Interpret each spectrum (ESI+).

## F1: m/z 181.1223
163.1119 100 = C11H15O+; 145.1013 69 = C11H13+; 93.0705 47 = C7H9+; 121.1015 43 = C9H13+; 81.0706 37 = C6H9+; 181.1225 30 = C11H17O2+ precursor; 79.0550 22 = C6H7+; 135.1170 22 = C10H15+; 119.0859 19 = C9H11+; 109.0653 19 = C7H9O+; 107.0860 17 = C8H11+; 135.0807 16 = C9H11O+; 105.0704 15 = C8H9+; 98.9759 14; 151.1119 14 = C10H15O+; 91.0549 10 = C7H7+; 127.0756 9 = C7H11O2+; 67.0551 8 = C5H7+
Interpretation: Composition C11H17O2+; not identified further. Collision energy 27.5.

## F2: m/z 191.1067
131.0858 100 = C10H11+; 191.1068 66 = C12H15O2+ precursor; 145.1013 47 = C11H13+; 173.0963 22 = C12H13O+; 91.0549 22 = C7H7+; 105.0704 16 = C8H9+; 149.0963 15 = C10H13O+; 117.0703 14 = C9H9+; 163.0756 13 = C10H11O2+; 119.0859 13 = C9H11+; 79.0550 12 = C6H7+; 147.0806 10 = C10H11O+; 107.0861 10 = C8H11+; 129.0702 10 = C10H9+; 93.0705 8 = C7H9+; 107.0495 7 = C7H7O+; 121.0653 6 = C8H9O+; 133.1015 6 = C10H13+
Interpretation: Composition C12H15O2+; not identified further. Collision energy 27.5.
Chance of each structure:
  CCC=Cc1oc(O)c2c1CCC=C2 as [M+H]+ (9%)
  O=C1CC2CCC(=O)C2CC=CCCO1 as [M+H-H2O]+ (5%)
  O=C(O)CCCCCCC1=CC=CC1=O as [M+H-H2O]+ (in silico) (4%)
  something else (82%)

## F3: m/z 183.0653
95.0497 100 = C6H7O+; 123.0443 98 = C7H7O2+; 140.0468 36 = C7H8O3+•; 155.0703 31 = C8H11O3+; 53.0395 16 = C4H5+; 67.0551 11 = C5H7+; 183.0656 8 = C9H11O4+ precursor; 105.0452 7; 69.0343 5; 65.0394 5 = C5H5+; 125.0235 5 = C6H5O3+; 55.0187 4 = C3H3O+; 77.0393 4 = C6H5+ phenyl; 81.0343 3 = C5H5O+
Interpretation: Syringaldehyde, C9H10O4, [M+H]+, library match (level 2). SMILES COc1cc(C=O)cc(OC)c1O. Collision energy 27.5.

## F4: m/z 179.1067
135.0806 100 = C9H11O+; 133.1013 77 = C10H13+; 91.0548 59 = C7H7+; 105.0703 55 = C8H9+; 93.0704 47 = C7H9+; 161.0962 47 = C11H13O+; 123.0807 40 = C8H11O+; 81.0706 31 = C6H9+; 79.0549 28 = C6H7+; 119.0858 26 = C9H11+; 179.1065 26 = C11H15O2+ precursor; 151.1120 18 = C10H15O+; 109.0652 17 = C7H9O+; 147.0441 16; 107.0861 15 = C8H11+; 127.0755 14 = C7H11O2+; 119.0494 11 = C8H7O+; 57.0344 11 = C3H5O+
Interpretation: Composition C11H15O2+; not identified further. Collision energy 27.5.

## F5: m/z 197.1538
153.1275 100 = C10H17O+; 97.0653 51 = C6H9O+; 81.0706 48 = C6H9+; 135.1171 47 = C10H15+; 95.0861 38 = C7H11+; 83.0499 35 = C5H7O+; 93.0704 35 = C7H9+; 161.1326 32 = C12H17+; 67.0551 29 = C5H7+; 119.0859 28 = C9H11+; 105.0704 28 = C8H9+; 79.0549 25 = C6H7+; 69.0707 24 = C5H9+; 197.1538 24 = C12H21O2+ precursor; 107.0860 20 = C8H11+; 91.0548 19 = C7H7+; 133.1013 19 = C10H13+; 179.1431 18 = C12H19O+
Interpretation: Composition C12H21O2+; not identified further. Collision energy 27.5.

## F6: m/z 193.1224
193.1226 100; 105.0704 67 = C8H9+; 133.1013 48 = C10H13+; 91.0549 48 = C7H7+; 131.0858 45 = C10H11+; 163.1120 39 = C11H15O+; 151.0755 25 = C9H11O2+; 148.0884 24 = C10H12O+•; 133.0650 24 = C9H9O+; 161.0599 19; 123.0808 15 = C8H11O+; 116.0623 13 = C9H8+•; 135.0808 12 = C9H11O+; 121.0649 12 = C8H9O+; 115.0545 11 = C9H7+; 129.0699 8 = C10H9+; 136.0519 7 = C8H8O2+•; 93.0704 7 = C7H9+
Interpretation: Composition C12H17O2+; not identified further. Collision energy 27.5.

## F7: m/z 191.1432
191.1432 100 = C13H19O+ precursor; 135.0807 85 = C9H11O+; 109.1016 85 = C8H13+; 133.1014 80 = C10H13+; 109.0652 71 = C7H9O+; 173.1328 44 = C13H17+; 131.0857 42 = C10H11+; 107.0860 36 = C8H11+; 69.0344 29 = C4H5O+; 121.1016 25 = C9H13+; 105.0704 22 = C8H9+; 67.0550 18 = C5H7+; 123.0806 18 = C8H11O+; 91.0549 15 = C7H7+; 149.1324 14 = C11H17+; 71.0501 14 = C4H7O+; 95.0862 14 = C7H11+; 79.0549 13 = C6H7+
Interpretation: Composition C13H19O+; not identified further. Collision energy 27.5.
Chance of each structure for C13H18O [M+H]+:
  4-(2,6,6-trimethylcyclohex-2-en-1-ylidene)but-3-en-2-one, CC(=O)C=C=C1C(C)=CCCC1(C)C (23%)
  4-(6,6-dimethyl-2-bicyclo[3.1.1]hept-2-enyl)but-3-en-2-one, CC(=O)C=CC1=CCC2CC1C2(C)C (8%)
  something else (69%)

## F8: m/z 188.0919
84.0451 100 = C4H6NO+; 85.0291 18 = C4H5O2+; 188.0923 13 = C8H14NO4+ precursor; 61.0293 8 = C2H5O2+; 87.0447 7 = C4H7O2+; 126.0553 6 = C6H8NO2+; 128.0709 5 = C6H10NO2+; 83.0499 4 = C5H7O+; 110.0606 3
Interpretation: Composition C8H14NO4+; not identified further. Likely class: Organooxygen compounds. Collision energy 27.5.

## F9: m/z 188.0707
146.0601 100 = C9H8NO+; 174.0551 26 = C10H8NO2+; 188.0706 24 = C11H10NO2+ precursor; 128.0496 14 = C9H6N+
Interpretation: Composition C11H10NO2+; not identified further. Collision energy 27.5.

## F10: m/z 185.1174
149.0963 100 = C10H13O+; 93.0705 49 = C7H9+; 107.0860 46 = C8H11+; 79.0550 36 = C6H7+; 121.1015 32 = C9H13+; 121.0651 23 = C8H9O+; 91.0548 22 = C7H7+; 98.9759 21; 69.0707 20 = C5H9+; 153.0489 17; 109.0652 15 = C7H9O+; 131.0856 14 = C10H11+; 102.9687 13; 105.0704 13 = C8H9+; 81.0706 12 = C6H9+; 158.9969 12; 167.1070 10 = C10H15O2+; 67.0551 10 = C5H7+
Interpretation: Composition C10H17O3+; not identified further. Collision energy 27.5.

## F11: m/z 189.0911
148.0520 100 = C9H8O2+•; 189.0911 64 = C12H13O2+ precursor; 161.0963 42 = C11H13O+; 129.0702 32 = C10H9+; 161.0600 26 = C10H9O2+; 105.0340 21 = C7H5O+; 91.0548 20 = C7H7+; 157.0650 19 = C11H9O+; 85.0291 16 = C4H5O2+; 174.0678 16 = C11H10O2+•; 105.0704 15 = C8H9+; 146.0729 13 = C10H10O+•; 128.0624 12 = C10H8+•; 119.0496 11 = C8H7O+; 133.1013 10 = C10H13+; 69.0343 10 = C4H5O+; 133.0288 10 = C8H5O2+; 119.0858 9 = C9H11+
Interpretation: Composition C12H13O2+; not identified further. Collision energy 27.5.

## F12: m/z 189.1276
189.1275 100 = C13H17O+ precursor; 147.0806 52 = C10H11O+; 119.0859 40 = C9H11+; 105.0704 33 = C8H9+; 171.1170 24 = C13H15+; 107.0496 23 = C7H7O+; 147.1170 22 = C11H15+; 161.1327 22 = C12H17+; 133.0651 22 = C9H9O+; 156.0936 18 = C12H12+•; 133.1014 16 = C10H13+; 174.1041 13 = C12H14O+•; 91.0548 12 = C7H7+; 131.0859 12 = C10H11+; 57.0708 10 = C4H9+; 93.0705 10 = C7H9+; 143.0857 10 = C11H11+; 95.0862 10 = C7H11+
Interpretation: Composition C13H17O+; not identified further. Collision energy 27.5.

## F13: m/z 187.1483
145.1013 100 = C11H13+; 187.1483 76 = C14H19+ precursor; 128.9785 14; 56.9657 10; 119.9733 10; 159.1171 9 = C12H15+; 88.0222 8; 119.0858 6 = C9H11+; 131.0857 6 = C10H11+; 143.0857 5 = C11H11+; 172.1251 5; 105.0704 5 = C8H9+; 158.1093 4; 117.0699 4 = C9H9+; 157.1015 4 = C12H13+; 137.9836 4; 91.0549 4; 130.0779 4
Interpretation: Composition C14H19+; not identified further. Collision energy 27.5.

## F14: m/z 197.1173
137.0598 100 = C8H9O2+; 125.0600 35 = C7H9O2+; 81.0706 23 = C6H9+; 179.1068 15 = C11H15O2+; 197.1174 14 = C11H17O3+ precursor; 132.9585 13; 127.0393 11 = C6H7O3+; 109.0652 11 = C7H9O+; 107.0859 10 = C8H11+; 173.9850 9; 133.1014 9 = C10H13+; 155.9743 9; 161.0963 8 = C11H13O+; 150.9688 8; 137.0958 8 = C9H13O+; 55.0551 7 = C4H7+; 111.9848 6; 105.0704 6 = C8H9+
Interpretation: Composition C11H17O3+; not identified further. Collision energy 27.5.

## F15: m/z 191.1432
191.1432 100 = C13H19O+ precursor; 147.1170 22 = C11H15+; 121.0651 15 = C8H9O+; 133.1013 14 = C10H13+; 173.1328 13 = C13H17+; 69.0707 11 = C5H9+; 93.0705 10 = C7H9+; 135.0806 10 = C9H11O+; 107.0860 8 = C8H11+; 121.1015 7 = C9H13+; 149.1327 7 = C11H17+; 131.0858 6 = C10H11+; 109.1018 6 = C8H13+; 109.0653 5 = C7H9O+; 91.0550 5 = C7H7+; 161.0961 5 = C11H13O+; 105.0703 5 = C8H9+; 55.0187 4 = C3H3O+
Interpretation: Composition C13H19O+; not identified further. Collision energy 27.5.
Chance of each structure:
  4-[(E)-but-2-enylidene]-3,5,5-trimethylcyclohex-2-en-1-one, CC=CC=C1C(C)=CC(=O)CC1(C)C as [M+H]+ (6%)
  4-Oxo-.beta.-isodamascol, C=C(C)C(O)C1=C(C)C(=O)CCC1(C)C as [M+H-H2O]+ (4%)
  CC12C=CC(=O)CC1C(C)(C)C(O)CC2 as [M+H-H2O]+ (3%)
  something else (87%)

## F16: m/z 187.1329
81.0706 100 = C6H9+; 71.0499 24 = C4H7O+; 123.1170 24 = C9H15+; 69.0707 24 = C5H9+; 109.1015 22 = C8H13+; 79.0549 17 = C6H7+; 151.1118 15 = C10H15O+; 107.0859 14 = C8H11+; 131.0493 10; 169.1222 10 = C10H17O2+; 111.1172 9 = C8H15+; 139.1120 9 = C9H15O+; 55.0551 8 = C4H7+; 67.0551 8 = C5H7+; 83.0498 7 = C5H7O+; 97.0653 7 = C6H9O+; 99.0808 6 = C6H11O+; 159.0804 5
Interpretation: Composition C10H19O3+; not identified further. Collision energy 27.5.

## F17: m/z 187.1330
85.0655 100 = C5H9O+; 133.1014 89 = C10H13+; 71.0500 72 = C4H7O+; 109.1017 60 = C8H13+; 67.0551 56 = C5H7+; 81.0706 52 = C6H9+; 151.1119 47 = C10H15O+; 105.0704 45 = C8H9+; 91.0548 39 = C7H7+; 107.0860 35 = C8H11+; 93.0705 29 = C7H9+; 79.0550 18 = C6H7+; 169.1228 16 = C10H17O2+; 123.1173 13 = C9H15+; 69.0708 11 = C5H9+; 55.0552 9 = C4H7+; 69.0344 8 = C4H5O+; 83.0499 7 = C5H7O+
Interpretation: Composition C10H19O3+; not identified further. Collision energy 27.5.

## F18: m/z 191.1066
131.0857 100 = C10H11+; 191.1067 69 = C12H15O2+ precursor; 145.1013 48 = C11H13+; 91.0548 27 = C7H7+; 173.0963 22 = C12H13O+; 105.0703 21 = C8H9+; 149.0962 18 = C10H13O+; 119.0859 16 = C9H11+; 163.0754 15 = C10H11O2+; 79.0549 14 = C6H7+; 117.0702 14 = C9H9+; 133.1013 14 = C10H13+; 107.0859 11 = C8H11+; 147.0805 10 = C10H11O+; 129.0701 10 = C10H9+; 173.1326 9; 93.0704 8 = C7H9+; 67.0551 8 = C5H7+
Interpretation: Composition C12H15O2+; not identified further. Collision energy 27.5.
Chance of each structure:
  CCC=Cc1oc(O)c2c1CCC=C2 as [M+H]+ (9%)
  O=C1CC2CCC(=O)C2CC=CCCO1 as [M+H-H2O]+ (5%)
  O=C(O)CCCCCCC1=CC=CC1=O as [M+H-H2O]+ (in silico) (4%)
  something else (82%)

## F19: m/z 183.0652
95.0497 100 = C6H7O+; 123.0443 93 = C7H7O2+; 140.0468 32 = C7H8O3+•; 155.0703 27 = C8H11O3+; 53.0395 17 = C4H5+; 67.0551 10 = C5H7+; 183.0656 10 = C9H11O4+ precursor; 69.0343 9; 105.0452 7; 123.0807 5; 95.0859 5; 65.0393 4 = C5H5+; 81.0705 4; 125.0235 4 = C6H5O3+; 55.0187 4 = C3H3O+; 56.9656 3; 77.0392 3 = C6H5+ phenyl; 85.0288 3
Interpretation: Neutral formula C9H10O4 ([M+H]+); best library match Syringaldehyde, SMILES COc1cc(C=O)cc(OC)c1O. Belongs to Benzenoids / Phenols. Collision energy 27.5.

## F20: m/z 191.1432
191.1432 100 = C13H19O+ precursor; 107.0861 32 = C8H11+; 121.1017 28 = C9H13+; 173.1329 21 = C13H17+; 95.0862 15 = C7H11+; 135.0805 15 = C9H11O+; 147.1169 15 = C11H15+; 121.0653 14 = C8H9O+; 131.0858 13 = C10H11+; 133.1014 13 = C10H13+; 81.0707 12 = C6H9+; 149.0961 12 = C10H13O+; 93.0705 12 = C7H9+; 69.0344 11 = C4H5O+; 95.0498 11 = C6H7O+; 69.0708 10 = C5H9+; 105.0704 9 = C8H9+; 149.1328 9 = C11H17+
Interpretation: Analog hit: Dihydrojasmonic Acid | CCCCCC1C(=O)CCC1CC(=O)O | [M+H-2H2O]+ | delta +14.0157 | +CH2. Ion formula C13H19O+. Reads as one more CH2 (methylated form or homolog). The formula is firmer than the structure. Collision energy 27.5.

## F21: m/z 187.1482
145.1012 100 = C11H13+; 187.1482 75 = C14H19+ precursor; 159.1169 12 = C12H15+; 56.9657 12; 128.9784 11; 119.9734 9; 105.0703 7 = C8H9+; 119.0858 7 = C9H11+; 88.0220 6; 143.0857 6 = C11H11+; 137.9836 6; 157.1010 5 = C12H13+; 131.0856 5 = C10H11+; 91.0549 5 = C7H7+; 117.0701 5 = C9H9+; 172.1246 5; 130.0778 4; 81.0707 4 = C6H9+
Interpretation: Composition C14H19+; not identified further. Collision energy 27.5.

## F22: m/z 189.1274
189.1274 100 = C13H17O+ precursor; 119.0858 39 = C9H11+; 171.1169 38 = C13H15+; 156.0936 28 = C12H12+•; 105.0703 28 = C8H9+; 147.1169 24 = C11H15+; 147.0805 23 = C10H11O+; 161.1326 18 = C12H17+; 133.1013 12 = C10H13+; 145.1014 11 = C11H13+; 91.0548 10 = C7H7+; 174.1040 9 = C12H14O+•; 143.0855 9 = C11H11+; 133.0651 8 = C9H9O+; 69.0343 8 = C4H5O+; 131.0858 8 = C10H11+; 161.0965 7 = C11H13O+; 159.1168 7 = C12H15+
Interpretation: Composition C13H17O+; not identified further. Collision energy 27.5.

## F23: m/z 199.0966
167.0704 100 = C9H11O3+; 121.0651 37 = C8H9O+; 93.0705 32 = C7H9+; 139.0754 29 = C8H11O2+; 79.0549 17 = C6H7+; 149.0599 15 = C9H9O2+; 91.0548 14 = C7H7+; 123.0807 14; 81.0706 5; 95.0496 5; 98.9759 4; 55.0188 3; 67.0551 3
Interpretation: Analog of Methyl caffeate (COC(=O)C=Cc1ccc(O)c(O)c1); mass difference +4.0313, +H4. Formula C10H14O4, [M+H]+. Suggests four more hydrogens. Treat the relationship as a lead only. Collision energy 27.5.

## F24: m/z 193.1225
193.1224 100; 105.0703 49 = C8H9+; 131.0857 47 = C10H11+; 91.0548 46 = C7H7+; 133.1013 41 = C10H13+; 163.1118 37 = C11H15O+; 148.0883 26 = C10H12O+•; 151.0755 22 = C9H11O2+; 133.0650 15 = C9H9O+; 123.0806 12 = C8H11O+; 135.0805 12 = C9H11O+; 121.0651 11 = C8H9O+; 116.0624 11 = C9H8+•; 129.0701 8 = C10H9+; 136.0520 7 = C8H8O2+•; 178.0991 6 = C11H14O2+•; 115.0545 6 = C9H7+; 161.0965 6 = C11H13O+
Interpretation: Composition C12H17O2+; not identified further. Collision energy 27.5.

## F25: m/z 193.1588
109.0652 100 = C7H9O+; 193.1589 83 = C13H21O+ precursor; 175.1484 41 = C13H19+; 135.1170 32 = C10H15+; 69.0707 31 = C5H9+; 95.0497 29 = C6H7O+; 119.0859 27 = C9H11+; 107.0860 25 = C8H11+; 93.0705 25 = C7H9+; 133.1014 24 = C10H13+; 81.0705 21 = C6H9+; 95.0861 19 = C7H11+; 123.1172 19 = C9H15+; 109.1016 17 = C8H13+; 105.0704 16 = C8H9+; 71.0500 13 = C4H7O+; 137.0962 12 = C9H13O+; 85.0655 11 = C5H9O+
Interpretation: Composition C13H21O+; not identified further. Collision energy 27.5.
Chance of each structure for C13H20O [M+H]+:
  Ionone, CC(=O)C=CC1C(C)=CCCC1(C)C (39%)
  pseudoionone, CC(=O)C=CC=C(C)CCC=C(C)C (10%)
  7-methyl-4-propan-2-yl-1,3,3a,4,5,7a-hexahydroinden-2-one, CC1=CCC(C(C)C)C2CC(=O)CC12 (4%)
  something else (47%)

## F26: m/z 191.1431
191.1431 100 = C13H19O+ precursor; 107.0860 89 = C8H11+; 131.0857 88 = C10H11+; 173.1326 78 = C13H17+; 133.1014 59 = C10H13+; 119.0859 50 = C9H11+; 105.0704 46 = C8H9+; 145.1013 39 = C11H13+; 91.0548 38 = C7H7+; 121.1015 36 = C9H13+; 93.0705 25 = C7H9+; 158.1091 19 = C12H14+•; 163.1485 19 = C12H19+; 79.0549 18 = C6H7+; 69.0707 17 = C5H9+; 135.0806 17 = C9H11O+; 147.1170 16 = C11H15+; 95.0861 16 = C7H11+
Interpretation: Level 3: related to the [M+H-2H2O]+ ion of Dihydrojasmonic Acid, CCCCCC1C(=O)CCC1CC(=O)O, with +CH2 (+14.0157 Da). That gives C13H19O+. Likely change: one more CH2 (methylated form or homolog). The formula is firmer than the structure. Collision energy 27.5.

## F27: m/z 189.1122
127.0756 100 = C7H11O2+; 57.0708 65 = C4H9+; 85.0655 44 = C5H9O+; 69.0343 42 = C4H5O+; 57.0344 38 = C3H5O+; 81.0706 35 = C6H9+; 55.0551 31 = C4H7+; 153.0911 27 = C9H13O2+; 69.0707 25 = C5H9+; 83.0499 22 = C5H7O+; 85.0291 20 = C4H5O2+; 79.0550 18 = C6H7+; 129.0550 18 = C6H9O3+; 61.0293 16 = C2H5O2+; 83.0861 16 = C6H11+; 73.0292 14 = C3H5O2+; 93.0705 13 = C7H9+; 99.0445 13 = C5H7O2+
Interpretation: Composition C9H17O4+; not identified further. Collision energy 27.5.

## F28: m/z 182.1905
182.1905 100 = C12H24N+ precursor; 83.0862 23 = C6H11+; 100.1126 21 = C6H14N+; 55.0551 12 = C4H7+; 98.9760 4; 116.9860 2; 99.9792 2; 136.0758 2; 69.0342 1; 117.9895 1; 95.0496 1; 67.0549 1; 95.0858 1; 134.9968 1
Interpretation: Composition C12H24N+; not identified further. Likely class: Organonitrogen compounds. Collision energy 27.5.

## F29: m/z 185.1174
149.0962 100 = C10H13O+; 107.0860 55 = C8H11+; 93.0704 53 = C7H9+; 79.0549 36 = C6H7+; 69.0707 31 = C5H9+; 121.1014 31 = C9H13+; 98.9759 30; 121.0652 24 = C8H9O+; 153.0489 22; 91.0548 21 = C7H7+; 158.9965 18; 109.0652 16 = C7H9O+; 102.9688 16; 81.0706 15 = C6H9+; 105.0704 15 = C8H9+; 177.0072 12; 71.0499 12 = C4H7O+; 167.1067 12 = C10H15O2+
Interpretation: Composition C10H17O3+; not identified further. Collision energy 27.5.

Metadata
Source given for the study: Salix chienii
Acquired on: Q Exactive
Data set: Reference metabolome of Salix chienii, several tissues, redundant spectra removed
